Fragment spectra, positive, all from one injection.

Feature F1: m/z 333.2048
81.0699 28 C6H9+
95.0855 37 C7H11+
107.0855 50 C8H11+
109.1012 43 C8H13+
121.1012 38
126.0220 34
145.1012 31 C11H13+ (C9H16O4 lost)
147.0805 37 C10H11O+ (C10H18O3 lost)
175.1117 31 C12H15O+ (C8H14O3 lost)
251.1791 44 C19H23+ (CH6O4 lost)
269.1895 90 C19H25O+ (CH2O2 + H2O lost)
287.1993 39 C19H27O2+ (CH2O2 lost)
315.1952 100 C20H27O3+ (H2O lost)
333.2058 58 C20H29O4+ (precursor)
-> Likely formula C20H28O4 ([M+H]+, ion C20H29O4+). Retention time: 3.3 min.

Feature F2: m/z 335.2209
95.0854 24 C7H11+
107.0855 23 C8H11+
109.1012 28 C8H13+
135.1169 22 C10H15+
145.1012 21 C11H13+ (C9H18O4 lost)
147.1170 18 C11H15+ (C9H16O4 lost)
159.1189 21
183.1743 31 C12H23O+ (C8H8O3 lost)
253.1945 43 C19H25+ (CH6O4 lost)
257.1282 24
285.1222 25
299.1995 100 C20H27O2+ (2 H2O lost)
300.2028 28
317.2101 23 C20H29O3+ (H2O lost)
-> Likely formula C20H30O4 ([M+H]+, ion C20H31O4+). Retention time: 3.2 min.

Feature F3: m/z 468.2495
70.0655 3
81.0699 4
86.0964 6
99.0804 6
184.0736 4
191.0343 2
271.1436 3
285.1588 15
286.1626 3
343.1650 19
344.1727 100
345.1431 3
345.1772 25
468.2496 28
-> Not annotated. Retention time: 3.1 min.

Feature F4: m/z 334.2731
81.0700 21 C6H9+
91.0542 57 C7H7+
95.0854 17 C7H11+
107.0855 19 C8H11+
126.0220 20
133.1030 17
135.1169 18 C10H15+ (C11H21NO2 lost)
159.1190 17
191.1431 25 C13H19O+ (C8H17NO lost)
209.1569 23
242.2122 19 C14H28NO2+ (C7H8 lost)
253.1949 23 C19H25+ (C2H11NO2 lost)
299.1992 35
334.2733 100 C21H36NO2+ (precursor)
-> Composition C21H36NO2+; not identified further. Retention time: 3.0 min.
Structure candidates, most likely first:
- CC=C1CCC2C3C(O)C(O)C4CC(N)CCC4(C)C3CCC12C as [M+H]+ 0.05
- pregnenolone, CC(=O)C1CCC2C3CC=C4CC(O)CCC4(C)C3CCC12C as [M+NH4]+ 0.04
- CC(O)C1(N)CCC2C3CC=C4CC(O)CCC4(C)C3CCC21C as [M+H]+ 0.03
- not listed 0.88

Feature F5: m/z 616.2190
70.0654 9 C4H8N+
72.0810 11 C4H10N+
86.0965 26 C5H12N+
126.0221 7 C2H8NO3S+
148.0040 100
393.2397 42
394.2427 13
395.2556 6 C24H36NaO3+
411.2504 52 C24H36NaO4+
412.2541 14
464.2697 7 C22H42NO7S+ (C4HNaO3S lost)
518.2537 13 C26H41NNaO6S+ (H2O4S lost)
536.2659 48 C26H43NNaO7S+ (SO3 lost)
537.2696 19
-> Likely formula C26H43NO10S2 ([M+Na]+, ion C26H43NNaO10S2+). Retention time: 3.0 min.

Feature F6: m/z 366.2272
59.0496 6 C3H7O+
173.0961 4 C12H13O+ (C8H19NO4 lost)
187.1120 4 C13H15O+ (C7H17NO4 lost)
209.1326 9
211.1118 24
249.1635 8 C19H21+ (CH11NO5 lost)
267.1738 100 C19H23O+ (CH9NO4 lost)
268.1771 24
285.1842 24 C19H25O2+ (CH7NO3 lost)
286.1876 6
313.1789 20 C20H25O3+ (2 H2O + NH3 lost)
314.1823 5
331.1897 40 C20H27O4+ (H2O + NH3 lost)
332.1928 11
-> Likely formula C20H28O5 ([M+NH4]+, ion C20H32NO5+). Retention time: 3.3 min.

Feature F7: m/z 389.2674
81.0700 28 C6H9+
95.0854 34 C7H11+
107.0855 23 C8H11+
109.1012 24 C8H13+
126.0221 28
145.1014 25 C11H13+
147.1170 24 C11H15+
149.0234 100 C8H5O3+
159.1167 31 C12H15+
201.1640 23 C15H21+ (C9H16O4 lost)
247.1688 30 C16H23O2+ (C8H14O2 lost)
265.1793 50 C16H25O3+ (C8H12O lost)
353.2471 79 C24H33O2+ (2 H2O lost)
371.2574 33 C24H35O3+ (H2O lost)
-> Precursor ion composition C24H37O4+; no structure assigned. Retention time: 3.1 min.

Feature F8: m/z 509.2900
60.0812 29 C3H10N+
85.0285 100 C4H5O2+
86.0965 19 C5H12N+
95.0856 12 C7H11+
120.0808 11 C8H10N+
126.0221 68 C2H8NO3S+
144.1021 24 C7H14NO2+
177.1640 14 C13H21+
180.1045 12 C7H18NO2S+
259.1898 28 C14H27O4+
330.1721 13 C16H28NO4S+ (C7H17NO4 lost)
384.2740 44 C21H38NO5+ (C2H7NO3S lost)
385.2773 11
509.2899 91 C23H45N2O8S+ (precursor)
-> Likely formula C23H44N2O8S ([M+H]+, ion C23H45N2O8S+). Likely class: Fatty Acyls. Retention time: 3.3 min.
Structure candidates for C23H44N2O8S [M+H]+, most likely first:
- C[N+](C)(C)CC(CC(=O)[O-])OC(=O)CCCCCCCCCCCCC(=O)NCCS(=O)(=O)O (in silico) 0.22
- not listed 0.78

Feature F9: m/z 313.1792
95.0855 6 C7H11+
123.0441 6 C7H7O2+ (C13H18O lost)
147.0805 6 C10H11O+ (C10H14O2 lost)
173.0961 11 C12H13O+ (C8H12O2 lost)
187.1119 9 C13H15O+ (C7H10O2 lost)
209.1326 11 C16H17+ (C4H8O3 lost)
211.1118 39 C15H15O+ (C5H10O2 lost)
212.1152 8
225.1272 6 C16H17O+ (C4H8O2 lost)
249.1635 10 C19H21+ (CH2O2 + H2O lost)
267.1738 100 C19H23O+ (CH2O2 lost)
268.1772 25
269.1891 5 C19H25O+ (CO2 lost)
313.1793 10 C20H25O3+ (precursor)
-> Composition C20H25O3+; not identified further. Retention time: 3.3 min.

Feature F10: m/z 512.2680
93.0698 7 C7H9+
95.0855 11 C7H11+
105.0699 9 C8H9+
107.0855 8 C8H11+
126.0221 100 C2H8NO3S+
145.1013 7 C11H13+
147.1170 8 C11H15+
208.0639 12 C7H14NO4S+
323.2364 8
351.2318 9 C24H31O2+ (C2H11NO5S lost)
369.2423 8 C24H33O3+ (C2H9NO4S lost)
387.2529 41 C24H35O4+ (C2H7NO3S lost)
388.2562 12
512.2677 8 C26H42NO7S+ (precursor)
-> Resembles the [M+H-2H2O]+ spectrum of taurohyocholic acid (CC(CCC(=O)NCCS(=O)(=O)O)C1CCC2C3C(O)C(O)C4CC(O)CCC4(C)C3CCC12C, m/z 480.2778); the precursor differs by +O2. That gives C26H42NO7S+. Suggests two more oxygens. The formula is firmer than the structure. Retention time: 3.4 min.

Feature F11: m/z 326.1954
76.0395 37 C2H6NO2+
81.0700 44 C6H9+
93.0698 37 C7H9+
95.0865 53 C7H11+
107.0855 59 C8H11+
125.0962 80 C8H13O+
135.0805 56 C9H11O+ (C8H17NO4 lost)
147.1169 38 C11H15+ (C6H13NO5 lost)
187.1482 39 C14H19+ (C3H9NO5 lost)
191.1461 57
215.1429 68 C15H19O+ (C2H9NO4 lost)
233.1533 100 C15H21O2+ (C2H7NO3 lost)
262.1798 57 C16H24NO2+ (CH2O2 + H2O lost)
308.1850 71 C17H26NO4+ (H2O lost)
-> Composition C17H28NO5+; not identified further. Retention time: 3.0 min.

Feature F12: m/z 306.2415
58.0656 13 C3H8N+
71.0858 2
81.0700 1
91.0542 51 C7H7+
92.0575 4
95.0853 1
99.0803 1
119.0857 1
131.0856 1
214.1803 25 C12H24NO2+ (C7H8 lost)
215.1432 1
215.1835 4
217.1587 1
306.2418 100 C19H32NO2+ (precursor)
-> Likely formula C19H32NO2 ([M]+, ion C19H32NO2+). Retention time: 3.4 min.
Structure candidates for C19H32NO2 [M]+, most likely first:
- C[N+](C)(CCCCCCCCCC(=O)O)Cc1ccccc1 (in silico) 0.21
- not listed 0.79

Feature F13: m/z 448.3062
76.0395 53 C2H6NO2+
145.1013 24 C11H13+
158.0811 34 C7H12NO3+
159.1167 28 C12H15+
199.1483 24 C15H19+
209.1326 43 C16H17+
213.1638 28 C16H21+
227.1432 33 C16H19O+
271.2050 24 C19H27O+ (C7H15NO4 lost)
319.2416 49 C24H31+ (C2H11NO5 lost)
337.2520 86 C24H33O+ (C2H9NO4 lost)
338.2550 24
412.2848 100 C26H38NO3+ (2 H2O lost)
413.2989 35
-> Composition C26H42NO5+; not identified further. Retention time: 3.5 min.

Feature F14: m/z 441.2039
70.0653 6 C4H8N+
72.0810 5 C4H10N+
86.0964 11 C5H12N+
120.0811 4
126.0224 4
145.0285 21 C9H5O2+
165.0910 16 C10H13O2+
177.0547 100 C10H9O3+ feruloyl acylium
178.0582 11
203.1068 7 C13H15O2+
265.1542 28 C14H21N2O3+ from *NCCCCNC(=O)C=Cc1ccc(O)c(OC)c1
266.1579 6
269.1891 4 C19H25O+ (C5H4N2O5 lost)
371.2581 4
-> Best structure, with high confidence: Diferuloyl putrescine, COc1cc(C=CC(=O)NCCCCNC(=O)C=Cc2ccc(O)c(OC)c2)ccc1O (C24H28N2O6, [M+H]+). Retention time: 3.3 min.
Structure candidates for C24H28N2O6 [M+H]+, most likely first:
- Diferuloyl putrescine, COc1cc(C=CC(=O)NCCCCNC(=O)C=Cc2ccc(O)c(OC)c2)ccc1O 0.91
- not listed 0.09

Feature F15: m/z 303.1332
124.0758 6 C7H10NO+ (C9H9NO3 lost)
126.0219 3
180.1019 21 C10H14NO2+ (C6H5NO2 lost)
181.1056 3
214.1234 3
229.1333 18 C14H17N2O+ (C2H2O3 lost)
230.1368 3
243.1125 7 C14H15N2O2+ (C2H4O2 lost)
257.1280 100 C15H17N2O2+ (CH2O2 lost)
258.1319 18
259.1441 4
285.1225 28 C16H17N2O3+ (H2O lost)
286.1266 6
303.1331 17 C16H19N2O4+ (precursor)
-> Composition C16H19N2O4+; not identified further. Retention time: 3.1 min.

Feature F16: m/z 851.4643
70.0654 60 C4H8N+
86.0964 39 C5H12N+
120.0809 67 C8H10N+
141.1024 43 C7H13N2O+
157.1334 8 C8H17N2O+
169.0971 100 C8H13N2O2+
170.1008 8
185.1289 7 C9H17N2O2+
207.1161 10 C16H15+
217.0974 14 C12H13N2O2+
245.1856 19 C12H25N2O3+
274.1178 20 C14H16N3O3+
282.1804 28 C14H24N3O3+
413.2759 37
-> Composition C43H63N8O10+; not identified further. Retention time: 3.5 min.

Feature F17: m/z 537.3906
70.0654 10 C4H8N+
72.0810 9 C4H10N+
84.0808 100 C5H10N+
86.0964 22 C5H12N+
120.0810 9 C8H10N+
123.0457 8
129.1023 78 C6H13N2O+
130.0864 57 C6H12NO2+
137.0599 15 C8H9O2+
147.1149 41
148.0040 15
501.3679 14 C30H49N2O4+ (2 H2O lost)
519.3790 12 C30H51N2O5+ (H2O lost)
537.3903 76 C30H53N2O6+ (precursor)
-> Likely formula C30H52N2O6 ([M+H]+, ion C30H53N2O6+). Retention time: 3.1 min.
Structure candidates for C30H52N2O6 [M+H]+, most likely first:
- Lys-bMCA, CC(CCC(=O)NC(CCCCN)C(=O)O)C1CCC2C3C(O)C(O)C4CC(O)CCC4(C)C3CCC12C (in silico) 0.07
- Lys-CA, CC(CCC(=O)NC(CCCCN)C(=O)O)C1CCC2C3C(O)CC4CC(O)CCC4(C)C3CC(O)C12C 0.05
- not listed 0.88

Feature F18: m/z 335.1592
109.1013 4 C8H13+
126.0221 5
136.0759 5 C8H10NO+ (C9H13NO4 lost)
182.0811 5 C9H12NO3+ (C8H11NO2 lost)
210.1127 5 C11H16NO3+ (C6H7NO2 lost)
229.1334 11 C14H17N2O+ (C3H6O4 lost)
243.1126 11 C14H15N2O2+ (C3H8O3 lost)
257.1280 100 C15H17N2O2+ (C2H6O3 lost)
258.1311 21
259.1444 4 C15H19N2O2+ (C2H4O3 lost)
285.1225 71 C16H17N2O3+ (CH6O2 lost)
286.1257 15
303.1329 64 C16H19N2O4+ (CH4O lost)
304.1362 13
-> Likely formula C17H22N2O5 ([M+H]+, ion C17H23N2O5+). Retention time: 3.1 min.

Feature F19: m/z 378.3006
58.0656 14 C3H8N+
81.0699 3 C6H9+
86.0964 2 C5H12N+
91.0542 46 C7H7+
92.0575 3
95.0855 4 C7H11+
109.1013 3 C8H13+
126.0220 9
254.2111 5 C15H28NO2+ (C8H12O lost)
270.2424 6 C16H32NO2+ (C7H8O lost)
278.1411 3
286.2368 18 C16H32NO3+ (C7H8 lost)
287.2404 5
378.3002 100 C23H40NO3+ (precursor)
-> Composition C23H40NO3+; not identified further. Retention time: 3.4 min.

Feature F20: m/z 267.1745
69.0702 7 C5H9+ (C14H14O lost)
81.0699 7 C6H9+ (C13H14O lost)
85.0293 7
95.0855 9 C7H11+ (C12H12O lost)
105.0347 12
169.1035 12
173.0964 8 C12H13O+ (C7H10 lost)
187.1118 9 C13H15O+ (C6H8 lost)
209.1326 19 C16H17+ (C3H6O lost)
211.1118 100 C15H15O+ (C4H8 lost)
212.1153 19
225.1273 7 C16H17O+ (C3H6 lost)
249.1639 14 C19H21+ (H2O lost)
267.1740 40 C19H23O+ (precursor)
-> Composition C19H23O+; not identified further. Retention time: 3.3 min.

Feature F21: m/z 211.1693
57.0340 27 C3H5O+ (C10H18O lost)
71.0494 26 C4H7O+ (C9H16O lost)
81.0700 21 C6H9+ (C7H14O2 lost)
93.0699 18 C7H9+ (C6H14O2 lost)
107.0856 25 C8H11+ (C5H12O2 lost)
119.0856 15
121.1012 100
123.1169 16 C9H15+ (C4H8O2 lost)
125.0962 29 C8H13O+ (C5H10O lost)
139.1119 20 C9H15O+ (C4H8O lost)
167.1067 12 C10H15O2+ (C3H8 lost)
175.1482 15 C13H19+ (2 H2O lost)
193.1588 18 C13H21O+ (H2O lost)
211.1727 16
-> Composition C13H23O2+; not identified further. Retention time: 3.1 min.

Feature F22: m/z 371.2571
145.1013 26 C11H13+
147.0441 21 C9H7O2+
148.0519 46 C9H8O2+•
149.0598 12 C9H9O2+
159.1167 25 C12H15+
191.1067 12 C12H15O2+ (C12H20O lost)
201.1640 23 C15H21+ (C9H14O3 lost)
207.0288 25
209.0445 59
247.1688 100 C16H23O2+ (C8H12O lost)
248.1726 15
314.3043 20
353.2474 22 C24H33O2+ (H2O lost)
371.2589 15 C24H35O3+ (precursor)
-> Composition C24H35O3+; not identified further. Possibly formed in the source. Retention time: 3.1 min.

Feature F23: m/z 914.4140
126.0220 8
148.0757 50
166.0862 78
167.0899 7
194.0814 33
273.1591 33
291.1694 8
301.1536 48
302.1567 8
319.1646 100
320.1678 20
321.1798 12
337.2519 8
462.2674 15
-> Not annotated. Retention time: 3.2 min.

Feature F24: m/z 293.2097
81.0700 24 C6H9+
93.0708 17 C7H9+
95.0500 15 C6H7O+ (C12H22O2 lost)
95.0854 24 C7H11+ (C11H18O3 lost)
105.0711 16
107.0867 44
109.1012 19 C8H13+ (C10H16O3 lost)
125.0961 15 C8H13O+ (C10H16O2 lost)
135.0805 35 C9H11O+ (C9H18O2 lost)
146.0634 50
151.1118 30 C10H15O+ (C8H14O2 lost)
153.0910 100 C9H13O2+ (C9H16O lost)
168.1020 15
275.2040 15
-> Composition C18H29O3+; not identified further. Retention time: 3.2 min.

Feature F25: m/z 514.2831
70.0654 19 C4H8N+
72.0810 17 C4H10N+
86.0965 32 C5H12N+
123.0442 23 C7H7O2+
126.0221 100 C2H8NO3S+
208.0672 31
227.1429 26 C16H19O+
235.1480 21 C18H19+
317.2256 28 C24H29+ (C2H15NO7S lost)
335.2363 82 C24H31O+ (C2H13NO6S lost)
336.2399 25
353.2469 17 C24H33O2+ (C2H11NO5S lost)
460.2516 32 C26H38NO4S+ (3 H2O lost)
478.2623 39 C26H40NO5S+ (2 H2O lost)
-> Composition C26H44NO7S+; not identified further. Retention time: 3.0 min.

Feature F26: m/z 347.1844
81.0700 25 C6H9+
95.0855 30 C7H11+
107.0855 41 C8H11+
109.1012 26 C8H13+
126.0220 31
147.1168 31 C11H15+
148.0756 34
201.0913 52 C13H13O2+ (C7H14O3 lost)
267.1739 100 C19H23O+ (CH4O4 lost)
283.1690 50 C19H23O2+ (CH2O2 + H2O lost)
285.1841 79 C19H25O2+ (CH2O3 lost)
303.1944 41 C19H27O3+ (CO2 lost)
329.1794 51
331.1901 62
-> Composition C20H27O5+; not identified further. Retention time: 3.4 min.

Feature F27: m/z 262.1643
67.0544 9 C5H7+ (C7H17NO5 lost)
109.1012 17 C8H13+ (C4H11NO5 lost)
111.0441 26 C6H7O2+ (C6H17NO3 lost)
121.1012 7
145.1011 8 C11H13+ (CH11NO5 lost)
153.1275 10 C10H17O+ (C2H7NO4 lost)
163.1116 38 C11H15O+ (CH9NO4 lost)
173.0963 7 C12H13O+ (H11NO4 lost)
181.1223 47 C11H17O2+ (CH7NO3 lost)
191.1068 63 C12H15O2+ (H9NO3 lost)
192.1103 8
209.1172 18 C12H17O3+ (2 H2O + NH3 lost)
227.1276 100 C12H19O4+ (H2O + NH3 lost)
228.1310 18
-> Likely formula C12H20O5 ([M+NH4]+, ion C12H24NO5+). Retention time: 3.1 min.
Structure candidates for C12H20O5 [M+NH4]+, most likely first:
- 4-Oxododecanedioic acid, O=C(O)CCCCCCCC(=O)CCC(=O)O 0.30
- 6-Oxododecanedioic acid, O=C(O)CCCCCC(=O)CCCCC(=O)O 0.04
- not listed 0.66

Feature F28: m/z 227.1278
67.0545 25 C5H7+ (C7H12O4 lost)
81.0700 21 C6H9+ (C6H10O4 lost)
83.0492 33 C5H7O+ (C7H12O3 lost)
107.0855 22 C8H11+ (C4H8O4 lost)
111.0441 100 C6H7O2+ (C6H12O2 lost)
111.0804 33 C7H11O+ (C5H8O3 lost)
121.1013 24
135.1169 36 C10H15+ (C2H4O4 lost)
145.1013 38 C11H13+ (CH6O4 lost)
153.1275 57 C10H17O+ (C2H2O3 lost)
163.1116 78 C11H15O+ (CH2O2 + H2O lost)
167.0707 30 C9H11O3+ (C3H8O lost)
181.1222 77 C11H17O2+ (CH2O2 lost)
191.1068 41 C12H15O2+ (2 H2O lost)
-> Formula only (level 4): ion C12H19O4+; adduct uncertain. May be an in-source fragment of F27. Retention time: 3.1 min.

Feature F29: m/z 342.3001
81.0699 1 C6H9+
85.0284 1 C4H5O2+
86.0964 1 C5H12N+
95.0854 2 C7H11+
107.0855 1 C8H11+
121.1014 1
126.0220 1
135.0805 1 C9H11O+
177.1273 3 C12H17O+ (C8H23NO2 lost)
188.1646 3 C10H22NO2+ (C10H18O lost)
191.1461 1
200.2009 3 C12H26NO+ (C8H14O2 lost)
219.1378 1
342.3001 100 C20H40NO3+ (precursor)
-> Composition C20H40NO3+; not identified further. Retention time: 3.3 min.

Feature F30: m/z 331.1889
81.0700 11 C6H9+
95.0854 13 C7H11+
173.0961 10 C12H13O+ (C8H14O3 lost)
187.1118 10 C13H15O+ (C7H12O3 lost)
209.1330 15 C16H17+ (C4H10O4 lost)
211.1118 52 C15H15O+ (C5H12O3 lost)
211.1462 9
212.1151 10
249.1643 11 C19H21+ (CH6O4 lost)
267.1737 100 C19H23O+ (CH2O2 + H2O lost)
268.1772 25
285.1841 43 C19H25O2+ (CH2O2 lost)
286.1876 10
331.1895 19 C20H27O4+ (precursor)
-> Composition C20H27O4+; not identified further. Retention time: 3.3 min.

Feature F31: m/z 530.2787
81.0699 6 C6H9+
86.0965 6 C5H12N+
93.0698 9 C7H9+
95.0854 13 C7H11+
107.0854 7 C8H11+
109.1012 6 C8H13+
126.0220 70 C2H8NO3S+
145.1012 6 C11H13+
147.1170 6 C11H15+
159.1169 5 C12H15+
387.2527 100 C24H35O4+ (C2H9NO4S lost)
388.2562 28
512.2679 25 C26H42NO7S+ (H2O lost)
513.2709 9
-> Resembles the [M+H]+ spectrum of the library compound (CC(CCC(=O)NCCS(=O)(=O)O)C1CCC2C3C=CC4CC(=O)CCC4(C)C3CC(O)C12C, m/z 496.2727); the precursor differs by +H2O2. Likely C26H43NO8S, observed as [M+H]+. Treat the relationship as a lead only. Retention time: 3.4 min.

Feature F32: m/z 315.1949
81.0700 77 C6H9+
107.0855 37 C8H11+
133.1013 55 C10H13+ (C10H14O3 lost)
145.1012 31 C11H13+ (C9H14O3 lost)
148.0756 47
159.1167 64 C12H15+ (C8H12O3 lost)
215.1793 79 C16H23+ (C4H4O3 lost)
251.1790 71 C19H23+ (CH2O2 + H2O lost)
253.1947 38 C19H25+ (CH2O3 lost)
269.1893 46 C19H25O+ (CH2O2 lost)
297.1842 88 C20H25O2+ (H2O lost)
299.2045 66
299.2406 28
315.1947 100 C20H27O3+ (precursor)
-> Composition C20H27O3+; not identified further. Retention time: 3.2 min.

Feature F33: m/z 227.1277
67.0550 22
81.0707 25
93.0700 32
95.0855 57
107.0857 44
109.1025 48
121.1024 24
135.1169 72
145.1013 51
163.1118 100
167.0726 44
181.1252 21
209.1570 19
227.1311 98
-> Unassigned. Retention time: 3.5 min.

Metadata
Source: Mus musculus
MS platform: Q-Exactive
Preparation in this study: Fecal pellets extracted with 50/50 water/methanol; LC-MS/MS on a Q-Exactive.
Dose: 4 weeks
Time: collection 4
Extract: 50/50 water/methanol
Material: feces
Cage: 12
Latitude and longitude as deposited: 32.84 N, 117.26 W
Medium: high-fat diet
Treatment: room air control
Genotype: LDLR knockout
Setting: On counter
Title: Mouse Fecal Metabolites
Tags: Mouse, Fecal, Feces
